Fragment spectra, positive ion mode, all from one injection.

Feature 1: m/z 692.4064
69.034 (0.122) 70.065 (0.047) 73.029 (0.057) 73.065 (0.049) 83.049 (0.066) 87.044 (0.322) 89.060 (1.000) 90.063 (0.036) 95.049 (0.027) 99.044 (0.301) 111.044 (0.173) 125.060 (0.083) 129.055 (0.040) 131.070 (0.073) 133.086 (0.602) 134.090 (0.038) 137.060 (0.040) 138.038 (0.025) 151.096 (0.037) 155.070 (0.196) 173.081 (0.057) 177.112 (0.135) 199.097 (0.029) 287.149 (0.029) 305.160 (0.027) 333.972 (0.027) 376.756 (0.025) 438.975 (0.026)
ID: Likely formula C30H58O16 ([M+NH4]+, ion C30H62NO16+). It comes off at 2.8 min.
Fragment ions: 69.034 = C4H5O+ | 73.029 = C3H5O2+ | 73.065 = C4H9O+ | 83.049 = C5H7O+ | 87.044 = C4H7O2+ | 89.060 = C4H9O2+ | 99.044 = C5H7O2+ | 111.044 = C6H7O2+ | 125.060 = C7H9O2+ | 131.070 = C6H11O3+ | 133.086 = C6H13O3+ | 137.060 = C8H9O2+ | 155.070 = C8H11O3+ | 173.081 = C8H13O4+ | 177.112 = C8H17O4+

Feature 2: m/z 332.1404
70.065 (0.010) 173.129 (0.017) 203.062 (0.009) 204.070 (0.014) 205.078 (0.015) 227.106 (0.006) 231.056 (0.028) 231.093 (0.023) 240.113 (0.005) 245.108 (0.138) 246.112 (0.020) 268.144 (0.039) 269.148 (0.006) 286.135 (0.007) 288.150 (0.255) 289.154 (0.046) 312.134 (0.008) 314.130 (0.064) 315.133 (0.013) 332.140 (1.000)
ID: Likely formula C17H18FN3O3 ([M+H]+, ion C17H19FN3O3+). Likely class: Quinolines and derivatives. It comes off at 2.6 min.
Fragment ions: 205.078 = C11H10FN2O+ | 231.056 = C12H8FN2O2+ | 268.144 = C16H18N3O+ (CHFO2 lost) | 288.150 = C16H19FN3O+ (CO2 lost) | 314.130 = C17H17FN3O2+ (H2O lost) | 332.140 = precursor

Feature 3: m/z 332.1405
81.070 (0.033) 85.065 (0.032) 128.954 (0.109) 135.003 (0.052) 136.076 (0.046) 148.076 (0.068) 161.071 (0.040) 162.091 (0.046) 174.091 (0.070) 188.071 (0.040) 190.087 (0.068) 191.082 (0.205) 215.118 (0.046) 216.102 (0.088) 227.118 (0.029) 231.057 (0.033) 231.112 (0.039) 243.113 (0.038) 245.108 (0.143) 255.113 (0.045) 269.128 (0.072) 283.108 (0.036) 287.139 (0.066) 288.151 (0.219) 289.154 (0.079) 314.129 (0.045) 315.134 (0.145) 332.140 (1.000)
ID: Likely formula C17H18FN3O3 ([M+H]+, ion C17H19FN3O3+). Likely class: Quinolines and derivatives. It comes off at 3.3 min.
Fragment ions: 81.070 = C6H9+ | 85.065 = C5H9O+ | 161.071 = C9H9N2O+ | 162.091 = C10H12NO+ | 174.091 = C11H12NO+ | 191.082 = C10H11N2O2+ | 216.102 = C13H14NO2+ | 227.118 = C14H15N2O+ | 231.057 = C12H8FN2O2+ | 231.112 = C13H15N2O2+ | 243.113 = C14H15N2O2+ (C3H4FNO lost) | 255.113 = C15H15N2O2+ (C2H4FNO lost) | 269.128 = C16H17N2O2+ (CH2FNO lost) | 283.108 = C16H15N2O3+ (CH4FN lost) | 287.139 = C16H19N2O3+ (CFN lost) | 288.151 = C16H19FN3O+ (CO2 lost) | 332.140 = precursor

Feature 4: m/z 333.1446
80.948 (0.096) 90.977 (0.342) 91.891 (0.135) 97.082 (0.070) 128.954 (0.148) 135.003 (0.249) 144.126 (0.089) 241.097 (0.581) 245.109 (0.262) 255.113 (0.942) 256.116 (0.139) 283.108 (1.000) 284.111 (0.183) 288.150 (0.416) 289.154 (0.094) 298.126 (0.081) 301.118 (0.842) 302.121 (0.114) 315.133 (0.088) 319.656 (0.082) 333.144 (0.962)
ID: Likely formula C17H20N2O5 ([M+H]+, ion C17H21N2O5+). It comes off at 3.3 min.
Fragment ions: 135.003 = C2H3N2O5+ | 241.097 = C14H13N2O2+ (C3H8O3 lost) | 255.113 = C15H15N2O2+ (C2H6O3 lost) | 283.108 = C16H15N2O3+ (CH6O2 lost) | 301.118 = C16H17N2O4+ (CH4O lost) | 315.133 = C17H19N2O4+ (H2O lost) | 333.144 = precursor

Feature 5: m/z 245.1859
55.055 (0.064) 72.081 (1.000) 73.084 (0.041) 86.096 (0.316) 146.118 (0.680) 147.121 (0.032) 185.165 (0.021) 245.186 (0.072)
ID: Likely formula C12H24N2O3 ([M+H]+, ion C12H25N2O3+). Likely class: Carboxylic acids and derivatives. It comes off at 2.6 min.
Fragment ions: 55.055 = C4H7+ | 72.081 = C4H10N+ | 86.096 = C5H12N+ | 146.118 = C7H16NO2+ (C5H9NO lost) | 245.186 = precursor

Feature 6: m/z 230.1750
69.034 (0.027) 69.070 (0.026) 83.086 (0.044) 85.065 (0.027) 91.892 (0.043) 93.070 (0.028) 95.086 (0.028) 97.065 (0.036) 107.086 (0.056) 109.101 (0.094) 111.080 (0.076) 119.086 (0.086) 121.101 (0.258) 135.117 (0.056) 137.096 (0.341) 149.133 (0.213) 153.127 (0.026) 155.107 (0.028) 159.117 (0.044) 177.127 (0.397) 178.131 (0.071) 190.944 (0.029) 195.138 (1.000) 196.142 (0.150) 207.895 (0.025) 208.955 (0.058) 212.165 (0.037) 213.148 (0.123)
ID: Likely formula C12H20O3 ([M+NH4]+, ion C12H24NO3+). Likely class: Lactones. It comes off at 3.6 min.
Fragment ions: 83.086 = C6H11+ | 107.086 = C8H11+ | 109.101 = C8H13+ | 111.080 = C7H11O+ | 119.086 = C9H11+ | 121.101 = C9H13+ | 135.117 = C10H15+ (C2H9NO3 lost) | 137.096 = C9H13O+ (C3H11NO2 lost) | 149.133 = C11H17+ (CH7NO3 lost) | 159.117 = C12H15+ (H9NO3 lost) | 177.127 = C12H17O+ (2 H2O + NH3 lost) | 195.138 = C12H19O2+ (H2O + NH3 lost) | 213.148 = C12H21O3+ (NH3 lost)

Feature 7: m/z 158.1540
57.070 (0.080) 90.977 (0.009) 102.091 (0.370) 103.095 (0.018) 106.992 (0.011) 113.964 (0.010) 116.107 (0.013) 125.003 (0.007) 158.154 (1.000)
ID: Likely formula C9H19NO ([M+H]+, ion C9H20NO+). It comes off at 4.1 min.
Fragment ions: 57.070 = C4H9+ | 102.091 = C5H12NO+ (C4H8 lost) | 158.154 = precursor

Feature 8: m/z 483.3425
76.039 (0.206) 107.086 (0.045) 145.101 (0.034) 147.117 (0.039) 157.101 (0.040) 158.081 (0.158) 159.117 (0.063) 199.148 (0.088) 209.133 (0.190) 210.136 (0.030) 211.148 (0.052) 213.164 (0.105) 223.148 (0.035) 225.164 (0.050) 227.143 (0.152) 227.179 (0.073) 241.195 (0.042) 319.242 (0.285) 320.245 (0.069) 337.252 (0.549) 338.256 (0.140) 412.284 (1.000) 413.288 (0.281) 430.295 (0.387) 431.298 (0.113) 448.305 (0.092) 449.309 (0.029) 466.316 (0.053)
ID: [M+NH4]+, C26H43NO6, CC(CCC(O)=NCC(=O)O)C1CCC2C3C(O)CC4CC(O)CCC4(C)C3CC(O)C12C, glycocholic acid [level 2]. It comes off at 3.9 min.
Fragment ions: 76.039 = C2H6NO2+ | 107.086 = C8H11+ | 145.101 = C11H13+ | 147.117 = C11H15+ | 157.101 = C12H13+ | 158.081 = C7H12NO3+ (*C(C)CCC(O)=NCC(=O)O) | 159.117 = C12H15+ | 199.148 = C15H19+ | 209.133 = C16H17+ | 211.148 = C16H19+ | 213.164 = C16H21+ | 223.148 = C17H19+ | 225.164 = C17H21+ | 227.143 = C16H19O+ | 227.179 = C17H23+ | 241.195 = C18H25+ | 319.242 = C24H31+ | 337.252 = C24H33O+ | 412.284 = C26H38NO3+ (H9NO3 lost) | 430.295 = C26H40NO4+ (2 H2O + NH3 lost)

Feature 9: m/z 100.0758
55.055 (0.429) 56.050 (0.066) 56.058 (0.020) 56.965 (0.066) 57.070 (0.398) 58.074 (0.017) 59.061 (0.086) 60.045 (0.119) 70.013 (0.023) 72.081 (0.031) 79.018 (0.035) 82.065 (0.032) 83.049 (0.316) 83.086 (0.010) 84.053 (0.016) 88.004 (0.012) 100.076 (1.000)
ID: Composition C5H10NO+; not identified further. It comes off at 3.2 min.
Fragment ions: 55.055 = C4H7+ (CH3NO lost) | 56.050 = C3H6N+ (C2H4O lost) | 57.070 = C4H9+ (HNCO lost) | 60.045 = C2H6NO+ (C3H4 lost) | 72.081 = C4H10N+ (CO lost) | 82.065 = C5H8N+ (H2O lost) | 83.049 = C5H7O+ (NH3 lost) | 100.076 = precursor

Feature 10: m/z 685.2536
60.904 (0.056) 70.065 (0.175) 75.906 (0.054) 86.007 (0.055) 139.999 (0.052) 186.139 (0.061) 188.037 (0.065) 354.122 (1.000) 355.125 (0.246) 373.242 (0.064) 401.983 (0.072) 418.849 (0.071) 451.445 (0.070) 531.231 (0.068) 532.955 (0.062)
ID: Not annotated. It comes off at 2.6 min.

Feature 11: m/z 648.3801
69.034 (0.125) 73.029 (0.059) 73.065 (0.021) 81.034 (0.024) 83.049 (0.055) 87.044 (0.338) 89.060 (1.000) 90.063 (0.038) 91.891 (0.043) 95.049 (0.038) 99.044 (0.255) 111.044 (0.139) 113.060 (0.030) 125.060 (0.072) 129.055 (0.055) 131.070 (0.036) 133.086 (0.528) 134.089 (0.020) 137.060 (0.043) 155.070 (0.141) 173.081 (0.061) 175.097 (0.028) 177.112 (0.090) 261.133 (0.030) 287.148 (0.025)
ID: Likely formula C28H54O15 ([M+NH4]+, ion C28H58NO15+). It comes off at 2.8 min.
Possible structures for C28H54O15 [M+NH4]+ (probability): OCCOCCOCCOCCOCCOCCOC1COC2C(OCCOCCOCCOCCOCCO)COC12 (in silico): 14% | other: 86%
Fragment ions: 69.034 = C4H5O+ | 73.029 = C3H5O2+ | 83.049 = C5H7O+ | 87.044 = C4H7O2+ | 89.060 = C4H9O2+ | 99.044 = C5H7O2+ | 111.044 = C6H7O2+ | 125.060 = C7H9O2+ | 129.055 = C6H9O3+ | 133.086 = C6H13O3+ | 137.060 = C8H9O2+ | 155.070 = C8H11O3+ | 173.081 = C8H13O4+ | 177.112 = C8H17O4+

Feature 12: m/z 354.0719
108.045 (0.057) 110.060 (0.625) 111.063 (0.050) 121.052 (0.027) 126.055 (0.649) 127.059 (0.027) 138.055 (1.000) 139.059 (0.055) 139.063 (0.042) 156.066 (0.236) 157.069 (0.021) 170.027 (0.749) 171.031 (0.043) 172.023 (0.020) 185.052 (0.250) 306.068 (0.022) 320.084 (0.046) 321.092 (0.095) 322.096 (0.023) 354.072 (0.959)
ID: Formula C15H13F2N3O3S, ion [M+H]+. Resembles 4'-O-Demethyl pantoprazole sulfide (COc1c(CSc2nc3ccc(OC(F)F)cc3[nH]2)[nH]ccc1=O) but not peak for peak; possibly an isomer. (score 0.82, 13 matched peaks). It comes off at 3.3 min.
Fragment ions: 108.045 = C6H6NO+ | 110.060 = C6H8NO+ | 170.027 = C7H8NO2S+ | 185.052 = C8H7F2N2O+ | 306.068 = C14H10F2N3O3+ (CH4S lost) | 320.084 = C15H12F2N3O3+ (H2S lost) | 354.072 = precursor

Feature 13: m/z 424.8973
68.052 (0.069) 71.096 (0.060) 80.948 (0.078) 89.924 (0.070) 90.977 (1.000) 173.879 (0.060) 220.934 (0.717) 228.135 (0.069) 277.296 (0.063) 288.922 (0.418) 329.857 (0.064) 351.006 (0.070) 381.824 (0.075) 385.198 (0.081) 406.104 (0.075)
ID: Unassigned. It comes off at 3.6 min.

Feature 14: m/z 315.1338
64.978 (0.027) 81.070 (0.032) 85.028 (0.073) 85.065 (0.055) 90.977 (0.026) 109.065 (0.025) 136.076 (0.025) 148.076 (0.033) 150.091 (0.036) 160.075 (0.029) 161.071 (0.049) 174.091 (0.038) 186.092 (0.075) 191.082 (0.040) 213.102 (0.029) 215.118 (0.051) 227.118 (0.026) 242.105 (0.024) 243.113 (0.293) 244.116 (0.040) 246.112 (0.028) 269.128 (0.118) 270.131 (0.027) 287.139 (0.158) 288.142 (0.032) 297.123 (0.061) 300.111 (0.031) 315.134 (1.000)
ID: Composition C17H19N2O4+; not identified further. It comes off at 3.7 min.
Fragment ions: 81.070 = C6H9+ | 85.028 = C4H5O2+ | 85.065 = C5H9O+ | 109.065 = C7H9O+ | 136.076 = C8H10NO+ | 148.076 = C9H10NO+ | 150.091 = C9H12NO+ | 160.075 = C10H10NO+ | 161.071 = C9H9N2O+ | 174.091 = C11H12NO+ | 186.092 = C12H12NO+ | 191.082 = C10H11N2O2+ | 213.102 = C13H13N2O+ | 215.118 = C13H15N2O+ | 227.118 = C14H15N2O+ (C3H4O3 lost) | 243.113 = C14H15N2O2+ (C3H4O2 lost) | 246.112 = C14H16NO3+ (C3H3NO lost) | 269.128 = C16H17N2O2+ (CH2O2 lost) | 287.139 = C16H19N2O3+ (CO lost) | 297.123 = C17H17N2O3+ (H2O lost) | 300.111 = C16H16N2O4+• | 315.134 = precursor

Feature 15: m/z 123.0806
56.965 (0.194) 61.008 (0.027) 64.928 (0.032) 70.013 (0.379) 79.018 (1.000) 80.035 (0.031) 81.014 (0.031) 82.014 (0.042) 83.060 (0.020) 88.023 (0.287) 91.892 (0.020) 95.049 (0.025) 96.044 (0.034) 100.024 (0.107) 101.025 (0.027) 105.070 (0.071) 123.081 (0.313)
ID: Likely formula C8H10O ([M+H]+, ion C8H11O+). It comes off at 3.0 min.
Fragment ions: 79.018 = C5H3O+ (C3H8 lost) | 105.070 = C8H9+ (H2O lost) | 123.081 = precursor

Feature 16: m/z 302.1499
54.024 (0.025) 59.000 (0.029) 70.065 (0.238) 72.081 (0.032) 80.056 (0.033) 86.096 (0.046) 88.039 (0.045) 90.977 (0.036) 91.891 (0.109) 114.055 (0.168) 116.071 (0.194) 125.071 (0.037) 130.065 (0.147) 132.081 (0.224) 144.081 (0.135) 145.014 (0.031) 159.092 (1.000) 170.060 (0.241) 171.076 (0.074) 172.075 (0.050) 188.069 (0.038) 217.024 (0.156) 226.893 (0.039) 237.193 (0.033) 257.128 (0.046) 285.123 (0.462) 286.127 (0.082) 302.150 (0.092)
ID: Formula C16H19N3O3, ion [M+H]+. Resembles trp-pro (NC(Cc1c[nH]c2ccccc12)C(=O)N1CCCC1C(=O)O) but not peak for peak; possibly an isomer. Compound class: Organic acids and derivatives / Carboxylic acids and derivatives. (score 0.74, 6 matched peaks). It comes off at 2.5 min.
Fragment ions: 132.081 = C9H10N+ | 144.081 = C10H10N+ | 159.092 = C10H11N2+ | 170.060 = C11H8NO+ | 257.128 = C15H17N2O2+ (CH3NO lost) | 285.123 = C16H17N2O3+ (NH3 lost) | 302.150 = precursor

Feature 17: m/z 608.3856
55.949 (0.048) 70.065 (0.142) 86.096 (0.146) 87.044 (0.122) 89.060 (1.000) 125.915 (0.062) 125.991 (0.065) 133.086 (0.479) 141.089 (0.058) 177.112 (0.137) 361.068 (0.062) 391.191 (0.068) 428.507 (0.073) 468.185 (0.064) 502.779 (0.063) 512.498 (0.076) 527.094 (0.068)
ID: [M+NH4]+ of C26H54O14: HO-PEG13-OH, OCCOCCOCCOCCOCCOCCOCCOCCOCCOCCOCCOCCOCCO. Likely class: Organooxygen compounds. It comes off at 2.8 min.
Possible structures for C26H54O14 [M+NH4]+ (probability): HO-PEG13-OH, OCCOCCOCCOCCOCCOCCOCCOCCOCCOCCOCCOCCOCCO: 92% | other: 8%
Fragment ions: 87.044 = C4H7O2+ | 89.060 = C4H9O2+ (*CCOCCO) | 133.086 = C6H13O3+ (*CCOCCOCCO) | 177.112 = C8H17O4+ (*CCOCCOCCOCCO)

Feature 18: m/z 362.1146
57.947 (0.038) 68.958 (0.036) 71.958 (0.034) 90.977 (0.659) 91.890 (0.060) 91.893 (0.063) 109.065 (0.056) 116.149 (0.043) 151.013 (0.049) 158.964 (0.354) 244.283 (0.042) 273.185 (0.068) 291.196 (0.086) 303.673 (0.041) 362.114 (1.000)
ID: No confident match or formula. It comes off at 2.9 min.

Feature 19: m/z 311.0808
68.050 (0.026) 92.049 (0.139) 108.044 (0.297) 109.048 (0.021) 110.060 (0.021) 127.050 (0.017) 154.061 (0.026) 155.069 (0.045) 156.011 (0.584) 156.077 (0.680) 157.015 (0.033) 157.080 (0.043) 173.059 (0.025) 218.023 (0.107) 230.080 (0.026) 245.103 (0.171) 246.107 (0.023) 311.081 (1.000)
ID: Neutral formula C12H14N4O4S ([M+H]+); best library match Sulfadimethoxine, SMILES COc1cc(NS(=O)(=O)c2ccc(N)cc2)nc(OC)n1. Ambiguous: Sulfadoxine (COc1ncnc(NS(=O)(=O)c2ccc(N)cc2)c1OC) fits too. Belongs to Benzene and substituted derivatives. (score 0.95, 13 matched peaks). It comes off at 3.4 min.
Fragment ions: 92.049 = C6H6N+ | 108.044 = C6H6NO+ | 110.060 = C6H8NO+ | 127.050 = C5H7N2O2+ | 154.061 = C6H8N3O2+ | 156.011 = C6H6NO2S+ | 156.077 = C6H10N3O2+ | 218.023 = C6H8N3O4S+ (C6H7N lost) | 245.103 = C12H13N4O2+ (H2O2S lost) | 311.081 = precursor

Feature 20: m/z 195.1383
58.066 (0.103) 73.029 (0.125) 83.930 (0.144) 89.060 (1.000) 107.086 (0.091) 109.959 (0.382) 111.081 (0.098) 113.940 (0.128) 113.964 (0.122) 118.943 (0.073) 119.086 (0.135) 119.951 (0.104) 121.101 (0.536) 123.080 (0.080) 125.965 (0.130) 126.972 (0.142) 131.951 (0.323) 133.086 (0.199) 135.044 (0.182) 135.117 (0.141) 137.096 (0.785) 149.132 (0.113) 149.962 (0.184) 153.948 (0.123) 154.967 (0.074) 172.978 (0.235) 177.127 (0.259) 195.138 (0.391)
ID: Likely formula C12H18O2 ([M+H]+, ion C12H19O2+). It comes off at 3.6 min.
Fragment ions: 73.029 = C3H5O2+ | 107.086 = C8H11+ (C4H8O2 lost) | 111.081 = C7H11O+ (C5H8O lost) | 119.086 = C9H11+ (C3H8O2 lost) | 121.101 = C9H13+ (C3H6O2 lost) | 123.080 = C8H11O+ (C4H8O lost) | 135.117 = C10H15+ (C2H4O2 lost) | 137.096 = C9H13O+ (C3H6O lost) | 149.132 = C11H17+ (CH2O2 lost) | 177.127 = C12H17O+ (H2O lost) | 195.138 = precursor

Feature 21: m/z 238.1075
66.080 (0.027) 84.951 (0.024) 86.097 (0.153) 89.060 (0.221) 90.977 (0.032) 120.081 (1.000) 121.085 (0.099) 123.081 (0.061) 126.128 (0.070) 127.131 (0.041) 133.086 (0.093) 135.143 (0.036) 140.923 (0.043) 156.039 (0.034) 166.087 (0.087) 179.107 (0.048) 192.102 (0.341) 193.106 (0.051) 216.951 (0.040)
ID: Likely formula C12H15NO4 ([M+H]+, ion C12H16NO4+). Likely class: Carboxylic acids and derivatives. It comes off at 2.8 min.
Possible structures for C12H15NO4 [M+H]+ (probability): N-lactoyl-phenylalanine, CC(O)C(=O)NC(Cc1ccccc1)C(=O)O: 24% | other: 76%
Fragment ions: 86.097 = C5H12N+ | 89.060 = C4H9O2+ | 120.081 = C8H10N+ | 123.081 = C8H11O+ | 133.086 = C6H13O3+ | 166.087 = C9H12NO2+ (C3H4O2 lost) | 179.107 = C11H15O2+ (CHNO2 lost) | 192.102 = C11H14NO2+ (CH2O2 lost)

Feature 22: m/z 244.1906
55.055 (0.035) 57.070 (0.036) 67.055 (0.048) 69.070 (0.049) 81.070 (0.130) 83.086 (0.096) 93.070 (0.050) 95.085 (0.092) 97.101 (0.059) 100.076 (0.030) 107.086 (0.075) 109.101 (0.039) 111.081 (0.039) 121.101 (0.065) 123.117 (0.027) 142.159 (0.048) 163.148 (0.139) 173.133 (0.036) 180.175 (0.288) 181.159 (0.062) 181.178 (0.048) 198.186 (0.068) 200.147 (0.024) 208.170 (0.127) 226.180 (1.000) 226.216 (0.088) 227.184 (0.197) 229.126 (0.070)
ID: Likely formula C13H25NO3 ([M+H]+, ion C13H26NO3+). Likely class: Fatty Acyls. It comes off at 3.8 min.
Possible structures for C13H25NO3 [M+H]+ (probability): 13-amino-13-oxotridecanoic acid, NC(=O)CCCCCCCCCCCC(=O)O (in silico): 21% | other: 79%
Fragment ions: 67.055 = C5H7+ | 69.070 = C5H9+ | 81.070 = C6H9+ | 83.086 = C6H11+ | 93.070 = C7H9+ | 95.085 = C7H11+ | 97.101 = C7H13+ | 107.086 = C8H11+ | 121.101 = C9H13+ | 142.159 = C9H20N+ | 163.148 = C12H19+ (CH7NO3 lost) | 180.175 = C12H22N+ (CH2O2 + H2O lost) | 181.159 = C12H21O+ (CH5NO2 lost) | 198.186 = C12H24NO+ (CH2O2 lost) | 208.170 = C13H22NO+ (2 H2O lost) | 226.180 = C13H24NO2+ (H2O lost)

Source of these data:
Organism or sample type: Homo sapiens
MS platform: Q Exactive
Study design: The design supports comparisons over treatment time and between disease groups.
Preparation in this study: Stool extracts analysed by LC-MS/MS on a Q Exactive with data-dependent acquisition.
Material: feces
Time: week 3
Clinical group: ulcerative colitis
Data set: Untargeted Metabolomics Samples UCSD
